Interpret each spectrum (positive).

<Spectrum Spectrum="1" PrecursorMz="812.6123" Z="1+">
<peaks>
<pt mz="184.072" intensity="100" ion="C5H15NO4P+"/>
<pt mz="185.076" intensity="15"/>
<pt mz="86.096" intensity="13" ion="C5H12N+"/>
<pt mz="124.999" intensity="8" ion="C2H6O4P+"/>
<pt mz="60.080" intensity="3"/>
<pt mz="186.077" intensity="3"/>
</peaks>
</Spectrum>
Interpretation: Level 3: PC 38:3 | C46H86NO8P | [M+H]+. Only the total of carbons and double bonds is known. RT = 939 s

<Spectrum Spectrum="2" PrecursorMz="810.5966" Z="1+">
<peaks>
<pt mz="184.072" intensity="100" ion="C5H15NO4P+"/>
<pt mz="185.076" intensity="23"/>
<pt mz="86.096" intensity="14" ion="C5H12N+"/>
<pt mz="124.999" intensity="9" ion="C2H6O4P+"/>
<pt mz="186.077" intensity="9"/>
<pt mz="60.080" intensity="4"/>
<pt mz="87.099" intensity="3"/>
</peaks>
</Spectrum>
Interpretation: [M+H]+ of PC 38:4, C46H84NO8P (rule-based lipid annotation). Sum composition; the individual chains are not resolved. RT = 901 s

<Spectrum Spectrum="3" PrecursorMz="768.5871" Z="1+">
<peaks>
<pt mz="184.072" intensity="100" ion="C5H15NO4P+"/>
<pt mz="185.076" intensity="24"/>
<pt mz="86.096" intensity="13" ion="C5H12N+"/>
<pt mz="186.077" intensity="8"/>
<pt mz="124.999" intensity="7" ion="C2H6O4P+"/>
<pt mz="60.080" intensity="3"/>
<pt mz="87.099" intensity="3"/>
</peaks>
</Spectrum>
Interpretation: Level 3: PC O-36:4 | C44H82NO7P | [M+H]+. Sum composition; the individual chains are not resolved. RT = 853 s

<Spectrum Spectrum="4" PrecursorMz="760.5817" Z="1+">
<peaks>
<pt mz="184.072" intensity="100" ion="C5H15NO4P+"/>
<pt mz="185.076" intensity="24"/>
<pt mz="86.096" intensity="12" ion="C5H12N+"/>
<pt mz="186.077" intensity="10"/>
<pt mz="124.999" intensity="7" ion="C2H6O4P+"/>
<pt mz="87.099" intensity="2"/>
<pt mz="60.080" intensity="2"/>
</peaks>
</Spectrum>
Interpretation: phosphatidylcholine; PC 34:1; C42H82NO8P; [M+H]+. Only the total of carbons and double bonds is known. RT = 890 s

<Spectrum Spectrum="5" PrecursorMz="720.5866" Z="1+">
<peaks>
<pt mz="184.072" intensity="100" ion="C5H15NO4P+"/>
<pt mz="60.080" intensity="47" ion="C3H10N+"/>
<pt mz="185.076" intensity="28"/>
<pt mz="86.096" intensity="13" ion="C5H12N+"/>
<pt mz="186.077" intensity="11"/>
<pt mz="124.999" intensity="6" ion="C2H6O4P+"/>
<pt mz="87.099" intensity="2"/>
</peaks>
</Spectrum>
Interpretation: Lipid: PC O-32:0 (C40H82NO7P, [M+H]+). RT = 932 s

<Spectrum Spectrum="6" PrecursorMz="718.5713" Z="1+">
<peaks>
<pt mz="184.072" intensity="100" ion="C5H15NO4P+"/>
<pt mz="185.076" intensity="19"/>
<pt mz="86.096" intensity="12" ion="C5H12N+"/>
<pt mz="186.077" intensity="10"/>
<pt mz="124.999" intensity="8" ion="C2H6O4P+"/>
<pt mz="60.080" intensity="3"/>
<pt mz="87.099" intensity="2"/>
</peaks>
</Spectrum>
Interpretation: Lipid: PC O-32:1 (C40H80NO7P, [M+H]+). Only the total of carbons and double bonds is known. RT = 907 s

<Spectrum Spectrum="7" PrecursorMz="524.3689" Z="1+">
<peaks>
<pt mz="184.072" intensity="100" ion="C5H15NO4P+"/>
<pt mz="104.106" intensity="66" ion="C5H14NO+"/>
<pt mz="86.096" intensity="13" ion="C5H12N+"/>
<pt mz="524.369" intensity="11" ion="C26H55NO7P+ (precursor)"/>
<pt mz="60.080" intensity="5" ion="C3H10N+"/>
<pt mz="506.358" intensity="4" ion="C26H53NO6P+ loss of H2O"/>
<pt mz="124.999" intensity="4"/>
<pt mz="341.305" intensity="2"/>
</peaks>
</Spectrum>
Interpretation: LPC 18:0, C26H54NO7P, [M+H]+; lysophosphatidylcholine by its class-specific fragments. RT = 913 s

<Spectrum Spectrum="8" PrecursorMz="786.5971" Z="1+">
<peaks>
<pt mz="184.072" intensity="100" ion="C5H15NO4P+"/>
<pt mz="185.076" intensity="24"/>
<pt mz="86.096" intensity="13" ion="C5H12N+"/>
<pt mz="186.077" intensity="10"/>
<pt mz="124.999" intensity="7" ion="C2H6O4P+"/>
<pt mz="60.080" intensity="3"/>
<pt mz="87.099" intensity="3"/>
</peaks>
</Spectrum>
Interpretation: PC 36:2, C44H84NO8P, [M+H]+; phosphatidylcholine by its class-specific fragments. Sum composition; the individual chains are not resolved. RT = 896 s

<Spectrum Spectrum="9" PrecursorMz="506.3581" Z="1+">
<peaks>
<pt mz="86.095" intensity="100" ion="C5H12N+"/>
<pt mz="506.358" intensity="96" ion="C26H53NO6P+ (precursor)"/>
<pt mz="163.014" intensity="34" ion="C5H8O4P+"/>
<pt mz="124.999" intensity="19" ion="C2H6O4P+"/>
<pt mz="447.284" intensity="17" ion="C23H44O6P+ loss of C3H9N"/>
<pt mz="57.069" intensity="9" ion="C4H9+"/>
<pt mz="184.072" intensity="9" ion="C5H15NO4P+"/>
<pt mz="181.025" intensity="8" ion="C5H10O5P+"/>
<pt mz="71.072" intensity="8"/>
<pt mz="71.085" intensity="6" ion="C5H11+"/>
<pt mz="95.085" intensity="5" ion="C7H11+"/>
<pt mz="311.292" intensity="3"/>
<pt mz="85.100" intensity="3"/>
<pt mz="81.069" intensity="3"/>
<pt mz="69.069" intensity="2"/>
<pt mz="136.999" intensity="2"/>
</peaks>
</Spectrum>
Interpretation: The ion is C26H53NO6P+. RT = 880 s

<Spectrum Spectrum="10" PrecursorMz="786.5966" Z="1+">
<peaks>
<pt mz="184.072" intensity="100" ion="C5H15NO4P+"/>
<pt mz="185.076" intensity="16"/>
<pt mz="86.096" intensity="13" ion="C5H12N+"/>
<pt mz="124.999" intensity="7" ion="C2H6O4P+"/>
<pt mz="186.077" intensity="4"/>
<pt mz="60.080" intensity="3"/>
</peaks>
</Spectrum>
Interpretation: Lipid: PC 36:2 (C44H84NO8P, [M+H]+). Sum composition; the individual chains are not resolved. RT = 926 s

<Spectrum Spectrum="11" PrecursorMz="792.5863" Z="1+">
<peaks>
<pt mz="184.072" intensity="100" ion="C5H15NO4P+"/>
<pt mz="86.096" intensity="14" ion="C5H12N+"/>
<pt mz="651.534" intensity="11"/>
<pt mz="124.999" intensity="8" ion="C2H6O4P+"/>
<pt mz="57.069" intensity="6" ion="C4H9+"/>
<pt mz="95.085" intensity="6" ion="C7H11+"/>
<pt mz="91.053" intensity="6" ion="C7H7+"/>
<pt mz="67.054" intensity="5" ion="C5H7+"/>
<pt mz="71.085" intensity="5" ion="C5H11+"/>
<pt mz="81.069" intensity="4"/>
<pt mz="79.053" intensity="4"/>
<pt mz="93.069" intensity="3"/>
<pt mz="60.080" intensity="3"/>
<pt mz="105.069" intensity="3"/>
<pt mz="109.100" intensity="3"/>
<pt mz="131.084" intensity="3"/>
<pt mz="85.100" intensity="2"/>
<pt mz="133.101" intensity="2"/>
</peaks>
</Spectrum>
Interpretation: Level 3: PC O-38:6 | C46H82NO7P | [M+H]+. Sum composition; the individual chains are not resolved. RT = 884 s

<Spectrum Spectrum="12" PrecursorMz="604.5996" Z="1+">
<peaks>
<pt mz="264.267" intensity="100" ion="C18H34N+"/>
<pt mz="81.069" intensity="37" ion="C6H9+"/>
<pt mz="95.085" intensity="33" ion="C7H11+"/>
<pt mz="67.054" intensity="29" ion="C5H7+"/>
<pt mz="57.069" intensity="27" ion="C4H9+"/>
<pt mz="71.085" intensity="20" ion="C5H11+"/>
<pt mz="109.100" intensity="16" ion="C8H13+"/>
<pt mz="69.069" intensity="14" ion="C5H9+"/>
<pt mz="282.278" intensity="14" ion="C18H36NO+"/>
<pt mz="83.085" intensity="12" ion="C6H11+"/>
<pt mz="85.100" intensity="12" ion="C6H13+"/>
<pt mz="55.054" intensity="10" ion="C4H7+"/>
<pt mz="97.100" intensity="9" ion="C7H13+"/>
<pt mz="252.267" intensity="9" ion="C17H34N+"/>
<pt mz="123.116" intensity="9" ion="C9H15+"/>
<pt mz="93.069" intensity="8" ion="C7H9+"/>
<pt mz="96.088" intensity="7"/>
<pt mz="121.100" intensity="7" ion="C9H13+"/>
</peaks>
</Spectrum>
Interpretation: Lipid: Cer 18:1;O2/22:0 (C40H79NO3, [M+H-H2O]+). RT = 856 s

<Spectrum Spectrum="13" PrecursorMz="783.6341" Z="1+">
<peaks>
<pt mz="184.072" intensity="100" ion="C5H15NO4P+"/>
<pt mz="146.981" intensity="25"/>
<pt mz="86.096" intensity="20" ion="C5H12N+"/>
<pt mz="124.999" intensity="8" ion="C2H6O4P+"/>
<pt mz="600.503" intensity="4"/>
<pt mz="578.523" intensity="3"/>
<pt mz="71.072" intensity="2"/>
<pt mz="60.080" intensity="2"/>
<pt mz="185.076" intensity="2"/>
</peaks>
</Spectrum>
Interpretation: Ion C45H88N2O6P+, likely [M+H]+ of C45H87N2O6P; structure open. RT = 882 s

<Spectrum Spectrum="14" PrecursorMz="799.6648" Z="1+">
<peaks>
<pt mz="184.072" intensity="100" ion="C5H15NO4P+"/>
<pt mz="86.096" intensity="13" ion="C5H12N+"/>
<pt mz="185.076" intensity="13"/>
<pt mz="124.999" intensity="8" ion="C2H6O4P+"/>
<pt mz="60.080" intensity="3"/>
</peaks>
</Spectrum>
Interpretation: Lipid: SM 41:2;O2 (C46H91N2O6P, [M+H]+). Only the total of carbons and double bonds is known. RT = 888 s

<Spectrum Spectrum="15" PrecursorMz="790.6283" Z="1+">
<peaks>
<pt mz="184.072" intensity="100" ion="C5H15NO4P+"/>
<pt mz="185.076" intensity="19"/>
<pt mz="86.096" intensity="15" ion="C5H12N+"/>
<pt mz="186.077" intensity="14"/>
<pt mz="124.999" intensity="9" ion="C2H6O4P+"/>
<pt mz="60.080" intensity="3"/>
<pt mz="187.080" intensity="2"/>
<pt mz="87.099" intensity="2"/>
</peaks>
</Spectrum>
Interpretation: Fragments are those of a phosphatidylcholine. Mass fits PC 36:0, C44H88NO8P, as [M+H]+. Only the total of carbons and double bonds is known. RT = 931 s

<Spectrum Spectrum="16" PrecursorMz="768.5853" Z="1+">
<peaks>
<pt mz="184.072" intensity="100" ion="C5H15NO4P+"/>
<pt mz="627.532" intensity="58" ion="C41H71O4+"/>
<pt mz="95.085" intensity="30" ion="C7H11+"/>
<pt mz="81.069" intensity="29" ion="C6H9+"/>
<pt mz="57.070" intensity="28" ion="C4H9+"/>
<pt mz="67.054" intensity="23" ion="C5H7+"/>
<pt mz="71.085" intensity="21" ion="C5H11+"/>
<pt mz="91.054" intensity="21" ion="C7H7+"/>
<pt mz="93.069" intensity="14" ion="C7H9+"/>
<pt mz="85.101" intensity="14" ion="C6H13+"/>
<pt mz="105.069" intensity="14" ion="C8H9+"/>
<pt mz="83.085" intensity="14" ion="C6H11+"/>
<pt mz="109.100" intensity="14" ion="C8H13+"/>
<pt mz="69.069" intensity="13" ion="C5H9+"/>
<pt mz="86.096" intensity="13" ion="C5H12N+"/>
<pt mz="119.085" intensity="12" ion="C9H11+"/>
<pt mz="79.054" intensity="12" ion="C6H7+"/>
<pt mz="133.100" intensity="10" ion="C10H13+"/>
</peaks>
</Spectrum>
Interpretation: ether phosphatidylcholine; PC O-36:4; C44H82NO7P; [M+H]+. RT = 876 s

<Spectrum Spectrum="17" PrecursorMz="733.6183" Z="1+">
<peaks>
<pt mz="184.072" intensity="100" ion="C5H15NO4P+"/>
<pt mz="185.076" intensity="24"/>
<pt mz="86.096" intensity="14" ion="C5H12N+"/>
<pt mz="186.077" intensity="11"/>
<pt mz="124.999" intensity="8" ion="C2H6O4P+"/>
<pt mz="60.080" intensity="3"/>
<pt mz="87.099" intensity="3"/>
</peaks>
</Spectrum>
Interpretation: Level 3: SM 36:0;O2 | C41H85N2O6P | [M+H]+. Sum composition; the individual chains are not resolved. RT = 887 s

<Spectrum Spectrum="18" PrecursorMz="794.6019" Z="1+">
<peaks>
<pt mz="184.072" intensity="100" ion="C5H15NO4P+"/>
<pt mz="653.541" intensity="17" ion="C36H78O7P+"/>
<pt mz="86.096" intensity="12" ion="C5H12N+"/>
<pt mz="57.069" intensity="8" ion="C4H9+"/>
<pt mz="71.085" intensity="8" ion="C5H11+"/>
<pt mz="95.085" intensity="7" ion="C7H11+"/>
<pt mz="81.069" intensity="7" ion="C6H9+"/>
<pt mz="91.053" intensity="6" ion="C7H7+"/>
<pt mz="67.054" intensity="6" ion="C5H7+"/>
<pt mz="79.054" intensity="4" ion="C6H7+"/>
<pt mz="124.999" intensity="4"/>
<pt mz="85.100" intensity="4"/>
<pt mz="131.085" intensity="3"/>
<pt mz="93.069" intensity="3"/>
<pt mz="105.069" intensity="3"/>
<pt mz="119.085" intensity="3"/>
<pt mz="97.100" intensity="3"/>
<pt mz="69.069" intensity="3"/>
</peaks>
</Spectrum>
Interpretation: [M+H]+ of PC O-38:5, C46H84NO7P (rule-based lipid annotation). RT = 898 s

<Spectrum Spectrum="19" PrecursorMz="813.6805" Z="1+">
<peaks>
<pt mz="184.072" intensity="100" ion="C5H15NO4P+"/>
<pt mz="185.076" intensity="12"/>
<pt mz="86.096" intensity="12" ion="C5H12N+"/>
<pt mz="124.999" intensity="7" ion="C2H6O4P+"/>
<pt mz="60.080" intensity="3"/>
</peaks>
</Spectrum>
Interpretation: Lipid: SM 42:2;O2 (C47H93N2O6P, [M+H]+). RT = 932 s

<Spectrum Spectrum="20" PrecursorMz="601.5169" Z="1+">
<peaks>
<pt mz="95.085" intensity="100" ion="C7H11+"/>
<pt mz="81.069" intensity="99" ion="C6H9+"/>
<pt mz="67.054" intensity="76" ion="C5H7+"/>
<pt mz="601.518" intensity="64" ion="C39H69O4+ (precursor)"/>
<pt mz="69.069" intensity="61" ion="C5H9+"/>
<pt mz="55.054" intensity="48" ion="C4H7+"/>
<pt mz="109.100" intensity="47" ion="C8H13+"/>
<pt mz="83.085" intensity="41" ion="C6H11+"/>
<pt mz="97.100" intensity="31" ion="C7H13+"/>
<pt mz="121.100" intensity="27" ion="C9H13+"/>
<pt mz="93.069" intensity="26" ion="C7H9+"/>
<pt mz="57.069" intensity="20" ion="C4H9+"/>
<pt mz="107.085" intensity="18" ion="C8H11+"/>
<pt mz="123.116" intensity="17" ion="C9H15+"/>
<pt mz="79.053" intensity="17" ion="C6H7+"/>
<pt mz="135.116" intensity="15" ion="C10H15+"/>
<pt mz="137.132" intensity="12" ion="C10H17+"/>
<pt mz="111.116" intensity="11" ion="C8H15+"/>
</peaks>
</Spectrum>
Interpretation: Ion C39H69O4+, likely [M+H-H2O]+ of C39H70O5; structure open. RT = 895 s

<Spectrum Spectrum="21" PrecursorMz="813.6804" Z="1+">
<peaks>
<pt mz="184.073" intensity="100" ion="C5H15NO4P+"/>
<pt mz="120.966" intensity="29"/>
<pt mz="164.008" intensity="25"/>
<pt mz="86.096" intensity="17" ion="C5H12N+"/>
<pt mz="673.512" intensity="16"/>
<pt mz="124.999" intensity="9" ion="C2H6O4P+"/>
<pt mz="185.076" intensity="8"/>
<pt mz="186.077" intensity="6"/>
<pt mz="57.070" intensity="4" ion="C4H9+"/>
<pt mz="95.085" intensity="4" ion="C7H11+"/>
<pt mz="71.085" intensity="4" ion="C5H11+"/>
<pt mz="60.080" intensity="4"/>
<pt mz="91.054" intensity="3"/>
<pt mz="651.532" intensity="3"/>
<pt mz="67.054" intensity="3"/>
<pt mz="81.069" intensity="3"/>
<pt mz="207.997" intensity="3"/>
<pt mz="85.101" intensity="3"/>
</peaks>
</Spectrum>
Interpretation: sphingomyelin; SM 42:2;O2; C47H93N2O6P; [M+H]+. RT = 888 s

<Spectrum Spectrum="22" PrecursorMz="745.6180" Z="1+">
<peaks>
<pt mz="184.072" intensity="100" ion="C5H15NO4P+"/>
<pt mz="604.538" intensity="43" ion="C35H75NO4P+"/>
<pt mz="69.069" intensity="21" ion="C5H9+"/>
<pt mz="95.085" intensity="20" ion="C7H11+"/>
<pt mz="83.085" intensity="16" ion="C6H11+"/>
<pt mz="86.096" intensity="15" ion="C5H12N+"/>
<pt mz="81.069" intensity="15" ion="C6H9+"/>
<pt mz="55.054" intensity="12" ion="C4H7+"/>
<pt mz="67.054" intensity="12" ion="C5H7+"/>
<pt mz="57.069" intensity="11" ion="C4H9+"/>
<pt mz="109.100" intensity="10" ion="C8H13+"/>
<pt mz="97.100" intensity="10" ion="C7H13+"/>
<pt mz="121.101" intensity="9" ion="C9H13+"/>
<pt mz="124.999" intensity="8" ion="C2H6O4P+"/>
<pt mz="265.251" intensity="8" ion="C18H33O+"/>
<pt mz="135.116" intensity="7" ion="C10H15+"/>
<pt mz="93.069" intensity="7" ion="C7H9+"/>
<pt mz="96.089" intensity="6"/>
</peaks>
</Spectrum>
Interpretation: Level 3: SM 37:1;O2 | C42H85N2O6P | [M+H]+. Sum composition; the individual chains are not resolved. RT = 911 s

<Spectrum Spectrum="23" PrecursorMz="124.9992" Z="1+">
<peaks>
<pt mz="98.983" intensity="100" ion="H4O4P+ loss of C2H2"/>
<pt mz="124.999" intensity="31" ion="C2H6O4P+ (precursor)"/>
<pt mz="62.935" intensity="12"/>
<pt mz="61.927" intensity="9"/>
<pt mz="108.940" intensity="7"/>
<pt mz="97.028" intensity="6"/>
<pt mz="55.054" intensity="6"/>
<pt mz="79.054" intensity="6"/>
<pt mz="110.956" intensity="4"/>
<pt mz="79.938" intensity="4"/>
<pt mz="80.946" intensity="3"/>
<pt mz="60.930" intensity="3"/>
<pt mz="59.930" intensity="3"/>
<pt mz="64.954" intensity="3"/>
<pt mz="69.033" intensity="3"/>
<pt mz="65.038" intensity="3"/>
<pt mz="97.064" intensity="3"/>
<pt mz="97.076" intensity="3"/>
</peaks>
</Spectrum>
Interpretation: The ion is C2H6O4P+. May be an in-source fragment. RT = 931 s

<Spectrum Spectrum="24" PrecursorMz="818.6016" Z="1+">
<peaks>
<pt mz="184.072" intensity="100" ion="C5H15NO4P+"/>
<pt mz="185.076" intensity="21"/>
<pt mz="86.096" intensity="14" ion="C5H12N+"/>
<pt mz="124.999" intensity="9" ion="C2H6O4P+"/>
<pt mz="186.077" intensity="7"/>
<pt mz="60.080" intensity="4" ion="C3H10N+"/>
<pt mz="87.099" intensity="2"/>
<pt mz="104.106" intensity="2"/>
</peaks>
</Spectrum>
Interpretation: Lipid: PC O-40:7 (C48H84NO7P, [M+H]+). Sum composition; the individual chains are not resolved. RT = 858 s

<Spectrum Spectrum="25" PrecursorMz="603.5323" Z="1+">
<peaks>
<pt mz="95.085" intensity="100" ion="C7H11+"/>
<pt mz="69.069" intensity="95" ion="C5H9+"/>
<pt mz="81.069" intensity="81" ion="C6H9+"/>
<pt mz="83.085" intensity="79" ion="C6H11+"/>
<pt mz="67.054" intensity="72" ion="C5H7+"/>
<pt mz="55.054" intensity="60" ion="C4H7+"/>
<pt mz="97.100" intensity="48" ion="C7H13+"/>
<pt mz="109.100" intensity="47" ion="C8H13+"/>
<pt mz="57.069" intensity="45" ion="C4H9+"/>
<pt mz="121.100" intensity="36" ion="C9H13+"/>
<pt mz="135.116" intensity="25" ion="C10H15+"/>
<pt mz="96.088" intensity="24"/>
<pt mz="93.069" intensity="23" ion="C7H9+"/>
<pt mz="265.251" intensity="20" ion="C18H33O+"/>
<pt mz="107.085" intensity="19" ion="C8H11+"/>
<pt mz="79.054" intensity="18" ion="C6H7+"/>
<pt mz="85.100" intensity="17" ion="C6H13+"/>
<pt mz="266.254" intensity="17"/>
</peaks>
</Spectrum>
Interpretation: The ion is C39H71O4+. RT = 897 s

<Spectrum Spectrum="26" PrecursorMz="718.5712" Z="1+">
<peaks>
<pt mz="184.072" intensity="100" ion="C5H15NO4P+"/>
<pt mz="185.076" intensity="15"/>
<pt mz="86.096" intensity="12" ion="C5H12N+"/>
<pt mz="124.999" intensity="6" ion="C2H6O4P+"/>
<pt mz="60.080" intensity="3"/>
<pt mz="87.099" intensity="2"/>
</peaks>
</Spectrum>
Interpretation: ether phosphatidylcholine; PC O-32:1; C40H80NO7P; [M+H]+. Sum composition; the individual chains are not resolved. RT = 861 s

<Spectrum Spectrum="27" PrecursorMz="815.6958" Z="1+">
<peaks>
<pt mz="184.073" intensity="100" ion="C5H15NO4P+"/>
<pt mz="120.965" intensity="47"/>
<pt mz="164.008" intensity="37"/>
<pt mz="674.520" intensity="18"/>
<pt mz="86.096" intensity="14" ion="C5H12N+"/>
<pt mz="124.999" intensity="8" ion="C2H6O4P+"/>
<pt mz="57.070" intensity="6" ion="C4H9+"/>
<pt mz="81.069" intensity="5" ion="C6H9+"/>
<pt mz="71.085" intensity="5" ion="C5H11+"/>
<pt mz="91.054" intensity="5" ion="C7H7+"/>
<pt mz="652.537" intensity="5"/>
<pt mz="67.054" intensity="4" ion="C5H7+"/>
<pt mz="79.054" intensity="4" ion="C6H7+"/>
<pt mz="95.085" intensity="4" ion="C7H11+"/>
<pt mz="772.495" intensity="3"/>
<pt mz="105.069" intensity="3"/>
<pt mz="83.085" intensity="3"/>
<pt mz="93.069" intensity="3"/>
</peaks>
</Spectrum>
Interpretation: [M+H]+ of SM 42:1;O2, C47H95N2O6P (rule-based lipid annotation). RT = 891 s

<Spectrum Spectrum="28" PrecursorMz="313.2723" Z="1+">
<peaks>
<pt mz="57.069" intensity="100" ion="C4H9+"/>
<pt mz="299.060" intensity="98"/>
<pt mz="71.085" intensity="65" ion="C5H11+"/>
<pt mz="313.273" intensity="46" ion="C19H37O3+ (precursor)"/>
<pt mz="283.029" intensity="37"/>
<pt mz="85.100" intensity="32" ion="C6H13+"/>
<pt mz="95.085" intensity="29" ion="C7H11+"/>
<pt mz="57.033" intensity="29" ion="C3H5O+"/>
<pt mz="81.069" intensity="19" ion="C6H9+"/>
<pt mz="69.069" intensity="19" ion="C5H9+"/>
<pt mz="67.054" intensity="17" ion="C5H7+"/>
<pt mz="109.100" intensity="17" ion="C8H13+"/>
<pt mz="83.085" intensity="16" ion="C6H11+"/>
<pt mz="55.054" intensity="11" ion="C4H7+"/>
<pt mz="97.101" intensity="10" ion="C7H13+"/>
<pt mz="300.060" intensity="10"/>
<pt mz="281.049" intensity="9"/>
<pt mz="89.059" intensity="8"/>
</peaks>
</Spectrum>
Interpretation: The ion is C19H37O3+. May be an in-source fragment. RT = 856 s

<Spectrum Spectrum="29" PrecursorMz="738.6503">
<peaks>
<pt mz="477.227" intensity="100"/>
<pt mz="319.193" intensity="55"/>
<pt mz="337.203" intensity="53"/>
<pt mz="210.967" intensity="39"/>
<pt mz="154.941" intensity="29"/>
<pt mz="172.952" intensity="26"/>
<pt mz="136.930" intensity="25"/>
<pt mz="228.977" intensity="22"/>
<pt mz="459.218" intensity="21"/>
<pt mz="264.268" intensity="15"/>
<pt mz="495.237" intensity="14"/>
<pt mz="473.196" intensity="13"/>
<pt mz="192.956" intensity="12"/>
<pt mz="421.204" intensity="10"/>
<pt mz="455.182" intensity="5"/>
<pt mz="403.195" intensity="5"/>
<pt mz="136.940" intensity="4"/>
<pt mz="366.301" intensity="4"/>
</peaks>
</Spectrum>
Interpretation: Unassigned. RT = 928 s

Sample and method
Acquired on: Orbitrap Fusion Lumos
Method: C18 HSS T3, positive mode
Run type: blank
Title: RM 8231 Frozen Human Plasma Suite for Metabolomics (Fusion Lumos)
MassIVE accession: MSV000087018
